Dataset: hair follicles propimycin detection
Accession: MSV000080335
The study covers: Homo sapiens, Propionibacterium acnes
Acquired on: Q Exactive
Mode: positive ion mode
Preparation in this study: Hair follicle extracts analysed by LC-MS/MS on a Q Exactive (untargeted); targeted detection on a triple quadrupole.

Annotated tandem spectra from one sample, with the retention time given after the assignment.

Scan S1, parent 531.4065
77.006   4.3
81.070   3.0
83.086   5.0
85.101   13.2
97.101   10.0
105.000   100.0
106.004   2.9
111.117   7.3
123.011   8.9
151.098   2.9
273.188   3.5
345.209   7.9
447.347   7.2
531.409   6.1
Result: Fragment formulas: 345.209 C18H33O4S+, 123.011 C3H7O3S+, 111.117 C8H15+, 105.000 C3H5O2S+, 97.101 C7H13+, 85.101 C6H13+. Likely formula C30H58O5S ([M+H]+, ion C30H59O5S+). Likely class: Carboxylic acids and derivatives. Observed at 9.0 min.
Candidates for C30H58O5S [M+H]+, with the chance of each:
  Didodecyl 3,3'-sulphinylbispropionate, CCCCCCCCCCCCOC(=O)CC[S+]([O-])CCC(=O)OCCCCCCCCCCCC 0.44
  CCCCCCCCCCCCOC(=O)CCSCCC(=O)OCCCCCCC(O)CCCCC 0.04
  CCCCCCCCCCCCOC(=O)CCSCC(O)C(=O)OCCCCCCCCCCCC 0.03
  CCCCCCCCCCCCOC(=O)CCSCCC(=O)OCCCCCCCCCCCCO (in silico) 0.03
  other 0.46

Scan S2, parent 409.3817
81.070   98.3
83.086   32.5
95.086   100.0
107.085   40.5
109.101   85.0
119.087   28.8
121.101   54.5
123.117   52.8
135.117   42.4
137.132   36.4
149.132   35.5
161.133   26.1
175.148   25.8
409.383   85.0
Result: Main product ions: 149.132 C11H17+, 137.132 C10H17+, 109.101 C8H13+, 107.085 C8H11+, 95.086 C7H11+, 81.070 C6H9+. Ion formula C30H49+; adduct and structure open. Observed at 8.9 min.

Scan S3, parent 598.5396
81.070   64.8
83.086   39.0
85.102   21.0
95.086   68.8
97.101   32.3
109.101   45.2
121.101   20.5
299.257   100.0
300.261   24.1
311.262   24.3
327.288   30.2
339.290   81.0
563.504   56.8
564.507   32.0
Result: Assigned ions: 563.504 C36H67O4+, 339.290 C21H39O3+, 299.257 C18H35O3+, 109.101 C8H13+, 95.086 C7H11+, 81.070 C6H9+. Ion formula C36H72NO5+; adduct and structure open. Likely class: Glycerolipids. Observed at 8.8 min.

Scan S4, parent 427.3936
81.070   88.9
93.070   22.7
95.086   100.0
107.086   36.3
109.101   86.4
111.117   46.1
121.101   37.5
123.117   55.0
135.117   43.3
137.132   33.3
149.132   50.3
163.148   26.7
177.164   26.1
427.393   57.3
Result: Peaks explained: 149.132 C11H17+, 109.101 C8H13+, 95.086 C7H11+, 81.070 C6H9+. Likely formula C30H50O ([M+H]+, ion C30H51O+). Likely class: Prenol lipids. Observed at 9.0 min.
Candidates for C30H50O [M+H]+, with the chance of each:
  Friedelin, CC1C(=O)CCC2C1(C)CCC1C2(C)CCC2(C)C3CC(C)(C)CCC3(C)CCC12C 0.48
  Germanicol, CC1(C)C=C2C3CCC4C5(C)CCC(O)C(C)(C)C5CCC4(C)C3(C)CCC2(C)CC1 0.08
  CC1C(=O)CCC2C1(C)CCC1(C)C3(C)CCC4(C)CCC(C)(C)CC4C3CCC21C 0.05
  CC1CC(C)(C)CC2C1CCC1(C)C3CCC4(C)C(C)C(=O)CCC4C3(C)CCC21C 0.03
  other 0.36

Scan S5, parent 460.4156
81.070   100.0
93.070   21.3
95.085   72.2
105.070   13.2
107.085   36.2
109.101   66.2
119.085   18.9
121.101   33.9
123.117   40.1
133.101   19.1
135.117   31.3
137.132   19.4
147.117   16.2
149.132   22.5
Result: Fragments: 109.101 C8H13+, 107.085 C8H11+, 95.085 C7H11+, 81.070 C6H9+. Likely formula C30H50O2 ([M+NH4]+, ion C30H54NO2+). Likely class: Prenol lipids. Observed at 8.6 min.
Candidates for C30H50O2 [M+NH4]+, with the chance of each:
  diepoxysqualene, CC(=CCCC=C(C)CCC=C(C)CCC1OC1(C)C)CCC=C(C)CCC1OC1(C)C 0.20
  CC(=CCCC=C(C)CCC1OC1(C)C)CCC=C(C)CCC=C(C)CCC1OC1(C)C 0.03
  other 0.77

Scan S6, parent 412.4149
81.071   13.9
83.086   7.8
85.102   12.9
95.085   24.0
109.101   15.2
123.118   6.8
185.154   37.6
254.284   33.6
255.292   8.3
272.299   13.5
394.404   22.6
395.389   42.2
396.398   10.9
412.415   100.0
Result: Peaks explained: 395.389 C26H51O2+, 185.154 C11H21O2+. Likely formula C26H53NO2 ([M+H]+, ion C26H54NO2+). Observed at 9.4 min.

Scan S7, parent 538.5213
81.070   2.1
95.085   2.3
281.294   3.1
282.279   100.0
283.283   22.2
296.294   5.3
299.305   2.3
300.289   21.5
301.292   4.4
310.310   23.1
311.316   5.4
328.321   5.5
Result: Main product ions: 328.321 C20H42NO2+, 310.310 C20H40NO+, 300.289 C18H38NO2+, 296.294 C19H38NO+, 282.279 C18H36NO+. Likely formula C34H67NO3 ([M+H]+, ion C34H68NO3+). Likely class: Fatty Acyls. Observed at 9.2 min.
Candidates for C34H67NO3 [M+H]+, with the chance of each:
  2-(hexadecanoylamino)ethyl hexadecanoate, CCCCCCCCCCCCCCCC(=O)NCCOC(=O)CCCCCCCCCCCCCCC 0.25
  N-hexadecanoyl-N-(2-hydroxyethyl)hexadecanamide, CCCCCCCCCCCCCCCC(=O)N(CCO)C(=O)CCCCCCCCCCCCCCC 0.06
  other 0.69

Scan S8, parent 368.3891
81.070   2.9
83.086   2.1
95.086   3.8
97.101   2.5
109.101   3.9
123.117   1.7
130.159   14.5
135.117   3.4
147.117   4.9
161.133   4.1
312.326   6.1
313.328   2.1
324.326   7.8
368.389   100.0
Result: Likely formula C24H49NO ([M+H]+, ion C24H50NO+). Observed at 9.2 min.
Candidates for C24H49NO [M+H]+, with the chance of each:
  N,N-dibutylhexadecanamide, CCCCCCCCCCCCCCCC(=O)N(CCCC)CCCC 0.15
  other 0.85

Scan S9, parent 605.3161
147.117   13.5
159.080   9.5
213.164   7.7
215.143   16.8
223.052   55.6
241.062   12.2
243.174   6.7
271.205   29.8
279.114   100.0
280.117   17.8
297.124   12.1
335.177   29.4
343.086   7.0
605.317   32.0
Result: Peaks explained: 279.114 C15H20O3P+, 271.205 C19H27O+, 223.052 C11H12O3P+. [M+H]+ of C33H50O6P2. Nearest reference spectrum Bis (2,4-di-tert-butylphenyl) pentaerythritol diphosphite, C(C)(C)(C)c1ccc(OP2OCC3(COP(Oc4ccc(C(C)(C)C)cc4C(C)(C)C)OC3)CO2)c(C(C)(C)C)c1; the fit is partial, so an isomer is as likely. Observed at 9.1 min.

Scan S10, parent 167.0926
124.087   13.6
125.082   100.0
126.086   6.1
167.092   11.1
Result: Peaks explained: 125.082 C5H9N4+, 124.087 C6H10N3+. Likely formula C7H10N4O ([M+H]+, ion C7H11N4O+). Likely class: Organonitrogen compounds. Observed at 8.8 min.
Candidates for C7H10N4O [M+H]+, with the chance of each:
  CC(=O)Nc1nc(C)nc(C)n1 (in silico) 0.06
  CC(=O)Nc1nnc(C)c(C)n1 (in silico) 0.05
  N-[6-(methylamino)pyrimidin-4-yl]acetamide, CNc1cc(NC(C)=O)ncn1 0.04
  other 0.85

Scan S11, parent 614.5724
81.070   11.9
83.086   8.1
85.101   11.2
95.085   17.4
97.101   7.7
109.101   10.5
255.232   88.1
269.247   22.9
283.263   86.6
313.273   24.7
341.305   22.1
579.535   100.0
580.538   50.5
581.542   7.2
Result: diacylglycerol; DG 16:0_18:0; C37H72O5; [M+NH4]+. The spectrum gives chain length, not branching or attachment site. Observed at 9.0 min.

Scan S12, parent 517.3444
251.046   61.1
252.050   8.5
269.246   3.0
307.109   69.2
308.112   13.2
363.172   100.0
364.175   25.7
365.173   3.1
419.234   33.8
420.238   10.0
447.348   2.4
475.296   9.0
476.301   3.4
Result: Fragments: 475.296 C28H44O4P+, 419.234 C24H36O4P+, 363.172 C20H28O4P+, 307.109 C16H20O4P+, 251.046 C12H12O4P+. Likely formula C31H49O4P ([M+H]+, ion C31H50O4P+). Likely class: Organic phosphoric acids and derivatives. Observed at 8.7 min.
Candidates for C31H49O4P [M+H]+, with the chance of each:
  CC(C)OP(=O)(Oc1ccc(C(C)(C)C)cc1C(C)(C)C)Oc1ccc(C(C)(C)C)cc1C(C)(C)C (in silico) 0.14
  CCCOP(=O)(Oc1ccc(C(C)(C)C)cc1C(C)(C)C)Oc1ccc(C(C)(C)C)cc1C(C)(C)C (in silico) 0.06
  other 0.80

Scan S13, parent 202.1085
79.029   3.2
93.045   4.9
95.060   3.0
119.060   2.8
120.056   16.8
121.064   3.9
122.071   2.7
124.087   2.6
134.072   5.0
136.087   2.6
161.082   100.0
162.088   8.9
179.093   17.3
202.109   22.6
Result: Peaks explained: 161.082 C8H9N4+, 134.072 C7H8N3+, 120.056 C6H6N3+, 93.045 C5H5N2+. Ion formula C10H12N5+; adduct and structure open. Observed at 8.5 min.

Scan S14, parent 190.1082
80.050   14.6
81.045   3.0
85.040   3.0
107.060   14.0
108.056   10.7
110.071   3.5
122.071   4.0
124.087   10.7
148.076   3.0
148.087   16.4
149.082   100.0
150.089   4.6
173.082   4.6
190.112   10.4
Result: Fragments: 149.082 C7H9N4+, 148.087 C8H10N3+. Ion formula C9H12N5+; adduct and structure open. Observed at 9.0 min.

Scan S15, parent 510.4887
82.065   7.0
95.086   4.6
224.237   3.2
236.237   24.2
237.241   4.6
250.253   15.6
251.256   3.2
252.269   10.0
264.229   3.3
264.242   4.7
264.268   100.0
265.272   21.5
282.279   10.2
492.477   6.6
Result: Level 3: Cer 18:1;O2/14:0 | C32H63NO3 | [M+H]+. Observed at 9.4 min.

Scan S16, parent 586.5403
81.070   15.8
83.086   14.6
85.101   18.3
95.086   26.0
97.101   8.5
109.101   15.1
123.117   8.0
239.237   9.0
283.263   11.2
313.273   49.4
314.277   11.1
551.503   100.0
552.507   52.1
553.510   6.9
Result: Peaks explained: 551.503 C35H67O4+, 313.273 C19H37O3+, 95.086 C7H11+. Level 3: DG 16:0_16:0 | C35H68O5 | [M+NH4]+. Observed at 9.3 min.
